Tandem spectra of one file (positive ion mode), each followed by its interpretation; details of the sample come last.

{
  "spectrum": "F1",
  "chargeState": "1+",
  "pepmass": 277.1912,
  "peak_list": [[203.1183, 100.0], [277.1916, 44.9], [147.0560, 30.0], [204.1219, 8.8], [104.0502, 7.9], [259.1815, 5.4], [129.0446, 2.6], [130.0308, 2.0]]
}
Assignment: Likely formula C16H24N2O2 ([M+H]+, ion C16H25N2O2+). Confidence 0.99. tR 411 s.
Peaks:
  104.0502 C7H6N+
  147.0560 C8H7N2O+
  203.1183 C12H15N2O+
  259.1815 C16H23N2O+
  277.1916 C16H25N2O2+ precursor
Chance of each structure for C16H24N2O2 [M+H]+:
  CCCCN(CCCC)C(=N)c1ccccc1C(=O)O (in silico) 14%
  CCCCN(C=Nc1ccccc1C(=O)O)CCCC (in silico) 5%
  3,3-dibutoxyisoindol-1-amine, CCCCOC1(OCCCC)N=C(N)c2ccccc21 4%
  not listed 77%

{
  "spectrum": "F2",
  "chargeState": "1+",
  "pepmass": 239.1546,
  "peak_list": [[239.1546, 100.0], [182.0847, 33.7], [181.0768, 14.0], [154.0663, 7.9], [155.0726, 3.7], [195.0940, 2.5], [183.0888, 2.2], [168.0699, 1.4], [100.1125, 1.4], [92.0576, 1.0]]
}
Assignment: The ion is C16H19N2+. Confidence 1.00. tR 407 s.
Peaks:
  100.1125 C6H14N+
  154.0663 C11H8N+
  181.0768 C12H9N2+
  182.0847 C12H10N2+•
  239.1546 C16H19N2+ precursor

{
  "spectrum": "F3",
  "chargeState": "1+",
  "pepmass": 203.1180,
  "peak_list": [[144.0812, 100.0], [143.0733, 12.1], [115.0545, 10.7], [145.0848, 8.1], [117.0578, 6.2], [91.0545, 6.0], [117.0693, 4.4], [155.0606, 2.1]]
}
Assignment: [M+H]+, C12H14N2O, CC(=O)NCCc1c[nH]c2ccccc12, N-Acetyltryptamine [level 2] No standard was run, so an isomer is possible. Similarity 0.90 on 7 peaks. tR 330 s.
Peaks:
  91.0545 C7H7+
  115.0545 C9H7+
  143.0733 C10H9N+•
  144.0812 C10H10N+ (piece *CCc1c[nH]c2ccccc12)
  155.0606 C10H7N2+

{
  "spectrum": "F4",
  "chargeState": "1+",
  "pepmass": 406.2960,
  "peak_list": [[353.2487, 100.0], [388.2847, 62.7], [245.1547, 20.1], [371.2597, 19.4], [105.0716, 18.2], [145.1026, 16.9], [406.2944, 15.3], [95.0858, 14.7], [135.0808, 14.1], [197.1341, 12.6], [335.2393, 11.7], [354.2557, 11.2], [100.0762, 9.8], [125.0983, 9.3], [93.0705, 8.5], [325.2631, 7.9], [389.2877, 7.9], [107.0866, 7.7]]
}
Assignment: The ion is C24H40NO4+. Confidence 1.00. tR 394 s.
Peaks:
  93.0705 C7H9+
  95.0858 C7H11+
  100.0762 C5H10NO+
  107.0866 C8H11+
  135.0808 C9H11O+
  145.1026 C11H13+
  197.1341 C15H17+
  245.1547 C16H21O2+
  335.2393 C24H31O+
  353.2487 C24H33O2+
  371.2597 C24H35O3+
  406.2944 C24H40NO4+ precursor

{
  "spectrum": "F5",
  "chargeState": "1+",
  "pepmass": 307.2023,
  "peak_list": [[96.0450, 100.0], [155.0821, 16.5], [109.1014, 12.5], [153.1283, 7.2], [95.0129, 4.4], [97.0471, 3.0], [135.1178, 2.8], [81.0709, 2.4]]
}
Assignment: Ion formula probably C17H27N2O3+. Confidence 0.57. tR 416 s.
Peaks:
  95.0129 C5H3O2+
  96.0450 C5H6NO+
  109.1014 C8H13+
  153.1283 C10H17O+
  155.0821 C7H11N2O2+

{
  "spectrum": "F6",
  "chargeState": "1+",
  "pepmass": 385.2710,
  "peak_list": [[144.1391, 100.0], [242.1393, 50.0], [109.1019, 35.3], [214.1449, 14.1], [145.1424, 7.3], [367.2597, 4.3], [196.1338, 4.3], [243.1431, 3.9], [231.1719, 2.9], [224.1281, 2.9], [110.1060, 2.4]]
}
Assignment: Likely formula C20H36N2O5 ([M+H]+, ion C20H37N2O5+). Confidence 0.97. tR 433 s.
Peaks:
  109.1019 C8H13+
  144.1391 C8H18NO+
  196.1338 C11H18NO2+
  214.1449 C11H20NO3+
  242.1393 C12H20NO4+

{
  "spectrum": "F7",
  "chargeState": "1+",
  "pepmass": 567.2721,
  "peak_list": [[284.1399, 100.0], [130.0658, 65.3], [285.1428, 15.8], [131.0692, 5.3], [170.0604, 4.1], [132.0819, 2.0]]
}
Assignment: The ion is C32H35N6O4+. Confidence 1.00. tR 302 s.
Peaks:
  130.0658 C9H8N+
  170.0604 C11H8NO+

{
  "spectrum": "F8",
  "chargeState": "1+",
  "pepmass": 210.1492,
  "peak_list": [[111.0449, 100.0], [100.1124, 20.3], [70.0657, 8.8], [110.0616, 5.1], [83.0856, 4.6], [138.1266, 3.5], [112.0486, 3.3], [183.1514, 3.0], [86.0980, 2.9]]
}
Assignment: Likely formula C12H19NO2 ([M+H]+, ion C12H20NO2+). Confidence 0.96. tR 388 s.
Peaks:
  70.0657 C4H8N+
  83.0856 C6H11+
  100.1124 C6H14N+
  110.0616 C6H8NO+
  111.0449 C6H7O2+
Chance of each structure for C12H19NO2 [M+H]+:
  [5-[(cyclohexylamino)methyl]furan-2-yl]methanol, OCc1ccc(CNC2CCCCC2)o1 38%
  not listed 62%

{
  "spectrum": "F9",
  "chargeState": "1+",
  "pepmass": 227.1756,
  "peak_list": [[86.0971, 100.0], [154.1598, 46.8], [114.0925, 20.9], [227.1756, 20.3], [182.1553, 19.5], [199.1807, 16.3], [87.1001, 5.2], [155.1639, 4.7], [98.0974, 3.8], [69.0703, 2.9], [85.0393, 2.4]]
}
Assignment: The ion is C12H23N2O2+. Likely class: Carboxylic acids and derivatives. Confidence 1.00. tR 355 s.
Peaks:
  86.0971 C5H12N+
  114.0925 C6H12NO+
  154.1598 C10H20N+
  182.1553 C11H20NO+
  199.1807 C11H23N2O+
  227.1756 C12H23N2O2+ precursor

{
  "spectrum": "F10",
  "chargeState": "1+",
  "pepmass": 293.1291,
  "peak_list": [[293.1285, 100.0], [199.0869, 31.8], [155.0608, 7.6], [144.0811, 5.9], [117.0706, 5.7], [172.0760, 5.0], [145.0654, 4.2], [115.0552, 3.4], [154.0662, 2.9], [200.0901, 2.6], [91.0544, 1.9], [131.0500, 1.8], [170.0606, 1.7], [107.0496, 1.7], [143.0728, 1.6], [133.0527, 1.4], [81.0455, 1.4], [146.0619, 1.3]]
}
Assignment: Likely formula C18H16N2O2 ([M+H]+, ion C18H17N2O2+). Confidence 1.00. tR 440 s.
Peaks:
  81.0455 C4H5N2+
  91.0544 C7H7+
  107.0496 C7H7O+
  115.0552 C9H7+
  117.0706 C9H9+
  131.0500 C9H7O+
  144.0811 C10H10N+
  145.0654 C10H9O+
  146.0619 C9H8NO+
  154.0662 C11H8N+
  155.0608 C10H7N2+
  170.0606 C11H8NO+
  172.0760 C11H10NO+
  199.0869 C12H11N2O+
  293.1285 C18H17N2O2+ precursor
Chance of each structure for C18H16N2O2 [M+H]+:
  4-({5-[(4-hydroxyphenyl)methyl]pyrazin-2-yl}methyl)phenol, Oc1ccc(Cc2cnc(Cc3ccc(O)cc3)cn2)cc1 53%
  Lentzeacin C, Oc1ccc(Cc2cncc(Cc3ccc(O)cc3)n2)cc1 4%
  not listed 43%

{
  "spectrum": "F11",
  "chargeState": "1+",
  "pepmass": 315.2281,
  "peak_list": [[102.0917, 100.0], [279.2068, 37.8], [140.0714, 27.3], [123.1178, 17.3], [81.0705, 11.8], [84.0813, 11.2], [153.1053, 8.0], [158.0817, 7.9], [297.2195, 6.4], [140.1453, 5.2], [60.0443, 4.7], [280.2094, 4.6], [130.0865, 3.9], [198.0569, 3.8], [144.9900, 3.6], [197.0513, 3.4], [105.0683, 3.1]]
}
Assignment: Likely formula C16H30N2O4 ([M+H]+, ion C16H31N2O4+). Confidence 0.97. tR 370 s.
Peaks:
  60.0443 C2H6NO+
  81.0705 C6H9+
  84.0813 C5H10N+
  102.0917 C5H12NO+
  123.1178 C9H15+
  140.0714 C7H10NO2+
  158.0817 C7H12NO3+
  297.2195 C16H29N2O3+

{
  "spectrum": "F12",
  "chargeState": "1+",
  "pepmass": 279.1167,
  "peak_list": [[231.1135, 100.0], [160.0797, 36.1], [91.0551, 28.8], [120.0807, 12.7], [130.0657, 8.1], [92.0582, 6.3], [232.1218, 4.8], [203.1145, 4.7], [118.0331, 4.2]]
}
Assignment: Likely formula C14H18N2O2S ([M+H]+, ion C14H19N2O2S+). Likely class: Carboxylic acids and derivatives. Confidence 0.94. tR 323 s.
Peaks:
  91.0551 C7H7+
  118.0331 C4H8NOS+
  120.0807 C8H10N+
  130.0657 C9H8N+
  160.0797 C7H14NOS+
  231.1135 C13H15N2O2+
Chance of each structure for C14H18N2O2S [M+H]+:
  3-benzyl-6-(2-methylsulfanylethyl)piperazine-2,5-dione, CSCCC1NC(=O)C(Cc2ccccc2)NC1=O (in silico) 16%
  not listed 84%

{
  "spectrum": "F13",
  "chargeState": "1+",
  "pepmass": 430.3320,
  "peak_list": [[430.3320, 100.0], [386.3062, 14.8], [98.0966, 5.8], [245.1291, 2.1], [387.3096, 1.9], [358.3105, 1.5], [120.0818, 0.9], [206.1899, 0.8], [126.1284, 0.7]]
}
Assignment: The ion is C27H44NO3+. Confidence 0.98. tR 288 s.
Peaks:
  98.0966 C6H12N+
  120.0818 C8H10N+
  126.1284 C8H16N+
  386.3062 C25H40NO2+
  430.3320 C27H44NO3+ precursor

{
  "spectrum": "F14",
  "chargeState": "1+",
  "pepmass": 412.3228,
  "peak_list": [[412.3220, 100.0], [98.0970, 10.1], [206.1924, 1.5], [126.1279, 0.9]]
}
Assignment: The ion is C27H42NO2+. Confidence 1.00. tR 335 s.
Peaks:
  98.0970 C6H12N+
  126.1279 C8H16N+
  206.1924 C14H24N+
  412.3220 C27H42NO2+ precursor

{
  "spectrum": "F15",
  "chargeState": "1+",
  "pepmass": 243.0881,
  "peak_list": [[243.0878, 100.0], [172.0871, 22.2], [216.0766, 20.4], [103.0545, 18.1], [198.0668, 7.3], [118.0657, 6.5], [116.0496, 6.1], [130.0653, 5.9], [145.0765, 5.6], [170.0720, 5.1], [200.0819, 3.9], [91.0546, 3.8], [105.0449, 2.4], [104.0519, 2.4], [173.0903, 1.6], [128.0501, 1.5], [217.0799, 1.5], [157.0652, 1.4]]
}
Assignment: lumichrome, Cc1cc2nc3[nH]c(=O)[nH]c(=O)c3nc2cc1C; C12H10N4O2, [M+H]+. No standard was run. Confidence 0.99. tR 320 s.
Peaks:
  91.0546 C7H7+
  103.0545 C8H7+
  105.0449 C6H5N2+
  116.0496 C8H6N+
  118.0657 C8H8N+
  128.0501 C9H6N+
  130.0653 C9H8N+
  145.0765 C9H9N2+
  170.0720 C10H8N3+
  172.0871 C10H10N3+
  198.0668 C11H8N3O+
  243.0878 C12H11N4O2+ precursor
Chance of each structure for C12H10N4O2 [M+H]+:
  lumichrome, Cc1cc2nc3[nH]c(=O)[nH]c(=O)c3nc2cc1C 99%
  not listed 1%

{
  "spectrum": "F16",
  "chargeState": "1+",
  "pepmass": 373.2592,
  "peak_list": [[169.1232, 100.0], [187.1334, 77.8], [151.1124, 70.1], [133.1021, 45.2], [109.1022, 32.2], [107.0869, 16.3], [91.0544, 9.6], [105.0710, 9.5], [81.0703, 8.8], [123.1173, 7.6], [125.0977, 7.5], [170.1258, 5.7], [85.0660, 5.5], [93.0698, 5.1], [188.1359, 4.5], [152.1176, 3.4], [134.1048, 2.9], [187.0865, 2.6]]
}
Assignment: The ion is C20H37O6+. Confidence 0.99. tR 308 s.
Peaks:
  81.0703 C6H9+
  85.0660 C5H9O+
  91.0544 C7H7+
  93.0698 C7H9+
  105.0710 C8H9+
  107.0869 C8H11+
  109.1022 C8H13+
  123.1173 C9H15+
  125.0977 C8H13O+
  133.1021 C10H13+
  151.1124 C10H15O+
  169.1232 C10H17O2+
  187.1334 C10H19O3+

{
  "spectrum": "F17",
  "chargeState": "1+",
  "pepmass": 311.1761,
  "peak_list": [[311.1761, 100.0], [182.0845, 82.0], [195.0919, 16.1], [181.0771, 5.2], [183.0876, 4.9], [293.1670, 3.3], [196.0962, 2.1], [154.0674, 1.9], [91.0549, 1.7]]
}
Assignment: Likely formula C19H22N2O2 ([M+H]+, ion C19H23N2O2+). Confidence 0.98. tR 379 s.
Peaks:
  181.0771 C12H9N2+
  182.0845 C12H10N2+•
  195.0919 C13H11N2+
  293.1670 C19H21N2O+
  311.1761 C19H23N2O2+ precursor
Chance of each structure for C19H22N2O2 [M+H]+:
  O=C(O)CCCCCCCc1nccc2c1[nH]c1ccccc12 (in silico) 17%
  not listed 83%

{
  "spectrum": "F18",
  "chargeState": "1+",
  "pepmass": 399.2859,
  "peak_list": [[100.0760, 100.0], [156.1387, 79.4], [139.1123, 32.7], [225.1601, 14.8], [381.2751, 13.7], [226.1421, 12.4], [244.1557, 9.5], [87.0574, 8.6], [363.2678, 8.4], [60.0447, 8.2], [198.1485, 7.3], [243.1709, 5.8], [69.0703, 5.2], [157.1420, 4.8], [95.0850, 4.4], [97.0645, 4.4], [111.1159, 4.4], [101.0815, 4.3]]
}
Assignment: The ion is C21H39N2O5+. Confidence 0.97. tR 436 s.
Peaks:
  60.0447 C2H6NO+
  69.0703 C5H9+
  97.0645 C6H9O+
  100.0760 C5H10NO+
  139.1123 C9H15O+
  156.1387 C9H18NO+
  225.1601 C12H21N2O2+
  243.1709 C12H23N2O3+
  244.1557 C12H22NO4+

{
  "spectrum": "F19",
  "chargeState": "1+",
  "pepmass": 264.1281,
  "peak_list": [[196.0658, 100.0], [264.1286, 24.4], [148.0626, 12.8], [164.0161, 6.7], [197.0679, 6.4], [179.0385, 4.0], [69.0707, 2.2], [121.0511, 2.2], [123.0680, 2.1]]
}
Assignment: Likely formula C12H17N5S ([M+H]+, ion C12H18N5S+). Confidence 0.99. tR 397 s.
Peaks:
  148.0626 C6H6N5+
  196.0658 C7H10N5S+
  264.1286 C12H18N5S+ precursor
Chance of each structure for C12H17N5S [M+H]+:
  CSc1nc(NCC=C(C)C)c2ncn(C)c2n1 48%
  CSc1nc(NCC=C(C)C)c2c(ncn2C)n1 5%
  CSc1nc(NCC=C(C)C)c2n[nH]c(C)c2n1 3%
  CSc1nc(NCC=C(C)C)c2[nH]c(C)nc2n1 (in silico) 3%
  not listed 41%

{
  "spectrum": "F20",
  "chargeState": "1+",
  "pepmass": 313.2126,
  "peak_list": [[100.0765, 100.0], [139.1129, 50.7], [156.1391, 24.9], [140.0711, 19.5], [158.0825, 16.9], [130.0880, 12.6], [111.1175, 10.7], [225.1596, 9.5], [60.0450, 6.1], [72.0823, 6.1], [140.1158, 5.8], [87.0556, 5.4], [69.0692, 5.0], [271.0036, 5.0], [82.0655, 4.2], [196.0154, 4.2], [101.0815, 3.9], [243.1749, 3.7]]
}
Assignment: The ion is C16H29N2O4+. Confidence 0.99. tR 395 s.
Peaks:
  60.0450 C2H6NO+
  82.0655 C5H8N+
  87.0556 C3H7N2O+
  100.0765 C5H10NO+
  111.1175 C8H15+
  139.1129 C9H15O+
  140.0711 C7H10NO2+
  156.1391 C9H18NO+
  158.0825 C7H12NO3+

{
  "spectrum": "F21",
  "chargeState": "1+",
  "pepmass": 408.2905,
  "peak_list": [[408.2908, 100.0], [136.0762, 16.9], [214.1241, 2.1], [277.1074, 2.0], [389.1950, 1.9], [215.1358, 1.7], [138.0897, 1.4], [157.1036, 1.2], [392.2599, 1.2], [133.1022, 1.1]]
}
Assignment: The ion is C27H38NO2+. Confidence 0.94. tR 434 s.
Peaks:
  133.1022 C10H13+
  136.0762 C8H10NO+
  214.1241 C14H16NO+
  392.2599 C26H34NO2+
  408.2908 C27H38NO2+ precursor
Chance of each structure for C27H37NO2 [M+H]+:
  Cc1c(NC(=O)CC(C)(C)C)cc2c(c1C)OC(C)(C)C2c1ccccc1C(C)C 5%
  Cc1c(NC(=O)CC(C)(C)C)cc2c(c1C)OC(C)(C)C2c1cccc(C(C)C)c1 4%
  Cc1cnc(C(C)C2CCC3C4CC=C5CC(=O)CCC5(C)C4CCC23C)c(O)c1 (in silico) 4%
  Cc1ccc(C(=O)NC2(C)CCCC3(C)C4CCC5(C)CC4(CCC23)CC5=O)cc1 3%
  not listed 84%

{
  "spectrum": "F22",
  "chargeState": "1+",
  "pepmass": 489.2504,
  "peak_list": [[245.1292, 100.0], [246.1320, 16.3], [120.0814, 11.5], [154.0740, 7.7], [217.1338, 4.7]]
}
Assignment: The ion is C28H33N4O4+. Confidence 1.00. tR 275 s.
Peaks:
  120.0814 C8H10N+
  217.1338 C13H17N2O+
  245.1292 C14H17N2O2+

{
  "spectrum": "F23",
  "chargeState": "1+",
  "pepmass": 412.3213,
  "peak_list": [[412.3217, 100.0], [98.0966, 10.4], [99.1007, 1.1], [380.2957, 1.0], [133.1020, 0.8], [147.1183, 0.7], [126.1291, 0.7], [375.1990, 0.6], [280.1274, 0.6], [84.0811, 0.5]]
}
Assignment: The ion is C27H42NO2+. Confidence 0.99. tR 406 s.
Peaks:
  84.0811 C5H10N+
  98.0966 C6H12N+
  126.1291 C8H16N+
  133.1020 C10H13+
  147.1183 C11H15+
  380.2957 C26H38NO+
  412.3217 C27H42NO2+ precursor

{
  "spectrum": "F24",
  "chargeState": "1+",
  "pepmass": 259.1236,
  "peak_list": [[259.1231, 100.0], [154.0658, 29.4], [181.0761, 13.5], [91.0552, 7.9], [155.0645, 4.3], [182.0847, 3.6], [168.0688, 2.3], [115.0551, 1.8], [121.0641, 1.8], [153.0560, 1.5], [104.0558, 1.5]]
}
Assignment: Likely formula C18H14N2 ([M+H]+, ion C18H15N2+). Confidence 0.99. tR 379 s.
Peaks:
  91.0552 C7H7+
  115.0551 C9H7+
  154.0658 C11H8N+
  181.0761 C12H9N2+
  182.0847 C12H10N2+•
  259.1231 C18H15N2+ precursor
Chance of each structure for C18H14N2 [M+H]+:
  1-benzyl-9H-pyrido[3,4-b]indole, c1ccc(Cc2nccc3c2[nH]c2ccccc23)cc1 25%
  Marinoquinoline C, c1ccc(Cc2nc3ccccc3c3cc[nH]c23)cc1 8%
  not listed 67%

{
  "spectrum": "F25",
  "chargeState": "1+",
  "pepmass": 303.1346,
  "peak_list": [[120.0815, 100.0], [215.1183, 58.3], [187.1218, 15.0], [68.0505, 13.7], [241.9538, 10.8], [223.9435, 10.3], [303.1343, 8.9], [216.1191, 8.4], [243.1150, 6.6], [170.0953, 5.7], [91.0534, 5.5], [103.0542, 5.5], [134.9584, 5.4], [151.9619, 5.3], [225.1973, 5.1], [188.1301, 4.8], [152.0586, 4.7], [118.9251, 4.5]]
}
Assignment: Likely formula C16H18N2O4 ([M+H]+, ion C16H19N2O4+). Confidence 0.97. tR 318 s.
Peaks:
  68.0505 C4H6N+
  103.0542 C8H7+
  120.0815 C8H10N+
  215.1183 C13H15N2O+
  243.1150 C14H15N2O2+
  303.1343 C16H19N2O4+ precursor

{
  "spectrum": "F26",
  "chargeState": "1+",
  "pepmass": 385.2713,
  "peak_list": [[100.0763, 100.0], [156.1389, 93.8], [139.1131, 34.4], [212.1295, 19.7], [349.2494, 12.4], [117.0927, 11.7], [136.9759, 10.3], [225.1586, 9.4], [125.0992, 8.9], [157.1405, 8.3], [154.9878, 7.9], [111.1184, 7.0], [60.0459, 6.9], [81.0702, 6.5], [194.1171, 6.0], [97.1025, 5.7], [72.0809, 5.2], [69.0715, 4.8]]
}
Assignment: The ion is C20H37N2O5+. Confidence 0.96. tR 403 s.
Peaks:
  72.0809 C4H10N+
  81.0702 C6H9+
  97.1025 C7H13+
  100.0763 C5H10NO+
  111.1184 C8H15+
  117.0927 C6H13O2+
  139.1131 C9H15O+
  156.1389 C9H18NO+
  212.1295 C11H18NO3+
  349.2494 C20H33N2O3+

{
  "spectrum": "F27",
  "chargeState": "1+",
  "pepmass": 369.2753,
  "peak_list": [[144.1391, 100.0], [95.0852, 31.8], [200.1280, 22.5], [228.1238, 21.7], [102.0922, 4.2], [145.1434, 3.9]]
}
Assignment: The ion is C20H37N2O4+. Likely class: Carboxylic acids and derivatives. Confidence 0.95. tR 416 s.
Peaks:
  95.0852 C7H11+
  102.0922 C5H12NO+
  144.1391 C8H18NO+
  228.1238 C11H18NO4+

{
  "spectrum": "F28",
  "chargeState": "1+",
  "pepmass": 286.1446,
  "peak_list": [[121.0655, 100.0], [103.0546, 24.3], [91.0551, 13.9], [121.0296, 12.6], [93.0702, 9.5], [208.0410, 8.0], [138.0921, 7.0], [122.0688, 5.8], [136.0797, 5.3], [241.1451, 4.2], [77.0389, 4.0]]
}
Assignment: The ion is C17H20NO3+. Confidence 1.00. tR 378 s.
Peaks:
  91.0551 C7H7+
  93.0702 C7H9+
  103.0546 C8H7+
  121.0296 C7H5O2+
  121.0655 C8H9O+
  138.0921 C8H12NO+

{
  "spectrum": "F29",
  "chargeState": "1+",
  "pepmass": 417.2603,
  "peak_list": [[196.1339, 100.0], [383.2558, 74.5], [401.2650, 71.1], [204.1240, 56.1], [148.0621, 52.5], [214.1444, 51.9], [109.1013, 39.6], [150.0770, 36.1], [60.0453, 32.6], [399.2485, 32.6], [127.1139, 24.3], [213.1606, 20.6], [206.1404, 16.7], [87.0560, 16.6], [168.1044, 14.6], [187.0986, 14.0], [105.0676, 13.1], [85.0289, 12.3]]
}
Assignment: Likely formula C20H36N2O7 ([M+H]+, ion C20H37N2O7+). Confidence 0.95. tR 433 s.
Peaks:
  60.0453 C2H6NO+
  85.0289 C4H5O2+
  87.0560 C3H7N2O+
  109.1013 C8H13+
  148.0621 C5H10NO4+
  150.0770 C5H12NO4+
  187.0986 C9H15O4+
  196.1339 C11H18NO2+
  204.1240 C9H18NO4+
  206.1404 C9H20NO4+
  213.1606 C11H21N2O2+
  214.1444 C11H20NO3+

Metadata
Source: Streptomyces sp. BRA-346
Instrument: ESI-qQTOF Impact II
Preparation in this study: Ethyl acetate extraction of 7-day cultures in A1 medium, resuspended in DMSO; BEH C18 UPLC, Bruker Impact II qTOF, positive mode, data-dependent MS/MS.
Method: positive mode UPLC-MS/MS
Extract: ethyl acetate crude extract
Dose: 100 uM
Treatment: procaine
Dataset: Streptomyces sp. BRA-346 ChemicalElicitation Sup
Keywords: Marine Bacteria, Chemical Elicitation, Epoxyketone peptides, Proteasome inhibitors, Metabolomics, NP3_MS_Workflow
